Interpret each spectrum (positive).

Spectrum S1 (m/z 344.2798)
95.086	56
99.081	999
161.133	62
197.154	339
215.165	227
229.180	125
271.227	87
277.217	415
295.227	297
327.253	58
The ion is C19H38NO4+. (p = 0.99). Elutes at 635 s.
Assigned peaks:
  95.086 C7H11+
  99.081 C6H11O+
  161.133 C12H17+ loss of C7H21NO4
  197.154 C12H21O2+ loss of C7H17NO2
  215.165 C12H23O3+ loss of C7H15NO
  229.180 C13H25O3+ loss of C6H13NO
  271.227 C16H31O3+ loss of C3H7NO
  277.217 C18H29O2+ loss of CH9NO2
  295.227 C18H31O3+ loss of CH7NO
  327.253 C19H35O4+ loss of NH3

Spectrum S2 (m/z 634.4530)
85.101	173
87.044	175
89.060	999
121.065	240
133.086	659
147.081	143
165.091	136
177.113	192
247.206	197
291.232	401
Tentative: Nonoxynol-9 (C33H60O10, [M+NH4]+), CCCCCCCCCc1ccc(OCCOCCOCCOCCOCCOCCOCCOCCOCCO)cc1, or a close isomer. (Benzenoids > Phenol ethers). Elutes at 634 s.
Assigned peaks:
  85.101 C6H13+
  87.044 C4H7O2+
  89.060 C4H9O2+
  121.065 C8H9O+
  147.081 C10H11O+
  165.091 C10H13O2+
  177.113 C8H17O4+
  247.206 C17H27O+
  291.232 C19H31O2+

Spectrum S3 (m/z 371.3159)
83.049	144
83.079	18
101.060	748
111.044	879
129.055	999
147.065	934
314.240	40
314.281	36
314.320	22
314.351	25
C22H42O4, [M+H]+: Di(2-ethylhexyl) adipate or an isomer (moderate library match). CCCCC(CC)COC(=O)CCCCC(=O)OCC(CC)CCCC. Compound class: Fatty Acyls. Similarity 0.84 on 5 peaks. Elutes at 695 s.
Assigned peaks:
  83.049 C5H7O+
  101.060 C5H9O2+
  111.044 C6H7O2+
  129.055 C6H9O3+
  147.065 C6H11O4+

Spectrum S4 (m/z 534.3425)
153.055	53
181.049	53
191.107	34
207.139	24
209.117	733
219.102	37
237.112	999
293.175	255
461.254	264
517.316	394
Likely formula C30H44O7 ([M+NH4]+, ion C30H48NO7+). (p = 0.93). Elutes at 654 s.
Assigned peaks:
  153.055 C8H9O3+
  181.049 C9H9O4+
  209.117 C12H17O3+
  237.112 C13H17O4+
  293.175 C17H25O4+
  461.254 C26H37O7+ loss of C4H11N
  517.316 C30H45O7+ loss of NH3

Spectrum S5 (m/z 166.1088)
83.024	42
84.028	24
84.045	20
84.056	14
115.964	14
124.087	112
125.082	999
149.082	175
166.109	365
The ion is C7H12N5+. (p = 1.00). Elutes at 726 s.
Assigned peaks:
  124.087 C6H10N3+ loss of CH2N2
  125.082 C5H9N4+ loss of C2H3N
  149.082 C7H9N4+ loss of NH3
  166.109 C7H12N5+ precursor

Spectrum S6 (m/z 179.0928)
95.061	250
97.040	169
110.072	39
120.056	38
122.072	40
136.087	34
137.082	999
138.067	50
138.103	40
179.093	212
The ion is C8H11N4O+. (p = 0.96). Elutes at 727 s.
Assigned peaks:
  95.061 C5H7N2+ loss of C3H4N2O
  97.040 C4H5N2O+ loss of C4H6N2
  122.072 C6H8N3+ loss of C2H3NO
  137.082 C6H9N4+ loss of C2H2O
  138.067 C6H8N3O+ loss of C2H3N
  179.093 C8H11N4O+ precursor

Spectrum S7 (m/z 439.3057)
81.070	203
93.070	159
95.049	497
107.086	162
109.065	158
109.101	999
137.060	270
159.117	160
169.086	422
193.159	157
The ion is C25H43O6+. (p = 0.99). Elutes at 646 s.
Assigned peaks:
  81.070 C6H9+
  93.070 C7H9+
  95.049 C6H7O+
  107.086 C8H11+
  109.065 C7H9O+
  109.101 C8H13+
  137.060 C8H9O2+
  159.117 C12H15+
  169.086 C9H13O3+
  193.159 C13H21O+

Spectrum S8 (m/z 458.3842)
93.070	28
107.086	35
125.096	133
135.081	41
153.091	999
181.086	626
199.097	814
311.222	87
The ion is C26H52NO5+. Likely class: Fatty Acyls. (p = 0.98). Elutes at 686 s.
Assigned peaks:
  125.096 C8H13O+
  135.081 C9H11O+
  153.091 C9H13O2+
  181.086 C10H13O3+
  199.097 C10H15O4+

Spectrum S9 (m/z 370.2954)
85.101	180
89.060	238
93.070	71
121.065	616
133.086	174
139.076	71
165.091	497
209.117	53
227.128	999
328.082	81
Likely formula C21H36O4 ([M+NH4]+, ion C21H40NO4+). Likely class: Phenol ethers. (p = 0.99). Elutes at 638 s.
Assigned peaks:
  85.101 C6H13+
  93.070 C7H9+
  121.065 C8H9O+
  139.076 C8H11O2+
  165.091 C10H13O2+
  227.128 C12H19O4+ loss of C9H21N
Candidates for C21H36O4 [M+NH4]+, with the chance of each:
  CCCCCCC(C)(C)c1ccc(OCCOCCOCCO)cc1 0.29
  none of these 0.71

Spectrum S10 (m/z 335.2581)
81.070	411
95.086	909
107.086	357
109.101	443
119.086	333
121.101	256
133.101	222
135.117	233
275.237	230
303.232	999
The ion is C21H35O3+. (p = 1.00). Elutes at 653 s.
Assigned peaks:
  81.070 C6H9+
  95.086 C7H11+
  107.086 C8H11+
  109.101 C8H13+
  119.086 C9H11+
  121.101 C9H13+
  135.117 C10H15+
  275.237 C19H31O+ loss of C2H4O2
  303.232 C20H31O2+ loss of CH4O

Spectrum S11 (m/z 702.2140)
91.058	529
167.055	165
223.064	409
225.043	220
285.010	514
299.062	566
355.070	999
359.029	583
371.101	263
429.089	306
No confident match or formula. Elutes at 701 s.

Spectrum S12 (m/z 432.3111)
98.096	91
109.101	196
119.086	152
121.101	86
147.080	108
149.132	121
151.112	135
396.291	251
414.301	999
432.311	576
The ion is C26H42NO4+. (p = 1.00). Elutes at 674 s.
Assigned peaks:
  98.096 C6H12N+
  109.101 C8H13+
  119.086 C9H11+
  121.101 C9H13+
  147.080 C10H11O+
  149.132 C11H17+
  151.112 C10H15O+
  396.291 C26H38NO2+ loss of 2 H2O
  414.301 C26H40NO3+ loss of H2O
  432.311 C26H42NO4+ precursor

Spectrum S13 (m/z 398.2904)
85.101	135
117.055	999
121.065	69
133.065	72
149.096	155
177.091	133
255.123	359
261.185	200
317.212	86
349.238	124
Likely formula C22H36O5 ([M+NH4]+, ion C22H40NO5+). (p = 0.97). Elutes at 651 s.
Assigned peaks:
  85.101 C6H13+
  117.055 C5H9O3+
  121.065 C8H9O+
  133.065 C9H9O+
  149.096 C10H13O+
  177.091 C11H13O2+
  255.123 C13H19O5+ loss of C9H21N
  317.212 C20H29O3+ loss of C2H11NO2
  349.238 C21H33O4+ loss of CH7NO

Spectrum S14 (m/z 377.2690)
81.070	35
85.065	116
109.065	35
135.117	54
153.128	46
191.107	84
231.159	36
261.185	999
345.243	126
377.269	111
The ion is C23H37O4+. (p = 0.99). Elutes at 664 s.
Assigned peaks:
  85.065 C5H9O+
  135.117 C10H15+
  153.128 C10H17O+
  191.107 C12H15O2+ loss of C11H22O2
  261.185 C17H25O2+ loss of C6H12O2
  345.243 C22H33O3+ loss of CH4O
  377.269 C23H37O4+ precursor

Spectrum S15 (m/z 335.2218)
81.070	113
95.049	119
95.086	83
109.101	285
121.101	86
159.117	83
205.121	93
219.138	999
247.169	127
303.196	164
Likely formula C20H30O4 ([M+H]+, ion C20H31O4+). (p = 0.82). Elutes at 644 s.
Assigned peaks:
  81.070 C6H9+
  95.049 C6H7O+
  95.086 C7H11+
  109.101 C8H13+
  121.101 C9H13+
  159.117 C12H15+ loss of C8H16O4
  219.138 C14H19O2+ loss of C6H12O2
  247.169 C16H23O2+ loss of C4H8O2
  303.196 C19H27O3+ loss of CH4O

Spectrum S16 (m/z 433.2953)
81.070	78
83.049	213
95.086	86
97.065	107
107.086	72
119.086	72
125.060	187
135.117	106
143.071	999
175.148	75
The ion is C26H41O5+. (p = 1.00). Elutes at 641 s.
Assigned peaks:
  81.070 C6H9+
  83.049 C5H7O+
  95.086 C7H11+
  97.065 C6H9O+
  107.086 C8H11+
  119.086 C9H11+
  125.060 C7H9O2+
  135.117 C10H15+
  143.071 C7H11O3+
  175.148 C13H19+

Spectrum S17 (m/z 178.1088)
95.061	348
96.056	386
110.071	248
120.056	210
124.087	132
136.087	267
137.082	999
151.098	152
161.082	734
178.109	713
The ion is C8H12N5+. (p = 1.00). Elutes at 686 s.
Assigned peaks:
  95.061 C5H7N2+ loss of C3H5N3
  96.056 C4H6N3+ loss of C4H6N2
  110.071 C5H8N3+ loss of C3H4N2
  120.056 C6H6N3+ loss of C2H6N2
  124.087 C6H10N3+ loss of C2H2N2
  136.087 C7H10N3+ loss of CH2N2
  137.082 C6H9N4+ loss of C2H3N
  151.098 C7H11N4+ loss of HCN
  161.082 C8H9N4+ loss of NH3
  178.109 C8H12N5+ precursor

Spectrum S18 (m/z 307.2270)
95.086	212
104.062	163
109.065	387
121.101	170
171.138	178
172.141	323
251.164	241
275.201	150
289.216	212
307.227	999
The ion is C19H31O3+. (p = 1.00). Elutes at 642 s.
Assigned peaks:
  95.086 C7H11+
  104.062 C8H8+•
  109.065 C7H9O+ loss of C12H22O2
  121.101 C9H13+ loss of C10H18O3
  171.138 C10H19O2+ loss of C9H12O
  251.164 C15H23O3+ loss of C4H8
  275.201 C18H27O2+ loss of CH4O
  289.216 C19H29O2+ loss of H2O
  307.227 C19H31O3+ precursor

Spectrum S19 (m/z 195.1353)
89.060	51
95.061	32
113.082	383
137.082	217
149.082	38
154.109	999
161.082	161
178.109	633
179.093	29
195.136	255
The ion is C8H15N6+. (p = 0.99). Elutes at 723 s.
Assigned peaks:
  113.082 C4H9N4+ loss of C4H6N2
  137.082 C6H9N4+ loss of C2H6N2
  154.109 C6H12N5+ loss of C2H3N
  178.109 C8H12N5+ loss of NH3
  195.136 C8H15N6+ precursor

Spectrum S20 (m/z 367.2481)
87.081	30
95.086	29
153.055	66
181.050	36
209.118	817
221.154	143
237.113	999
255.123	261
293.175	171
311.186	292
Ion formula probably C21H35O5+. (p = 0.87). Elutes at 639 s.
Assigned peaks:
  153.055 C8H9O3+
  209.118 C12H17O3+ loss of C9H18O2
  221.154 C14H21O2+ loss of C7H14O3
  237.113 C13H17O4+ loss of C8H18O
  255.123 C13H19O5+ loss of C8H16
  293.175 C17H25O4+ loss of C4H10O
  311.186 C17H27O5+ loss of C4H8

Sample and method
Source given for the study: Ocean Environmental Samples
Mass spectrometer: Q Exactive
This injection: method: Q Exactive LC-MS
Project: 220420 PlumesBlooms EnvMetabOrbi
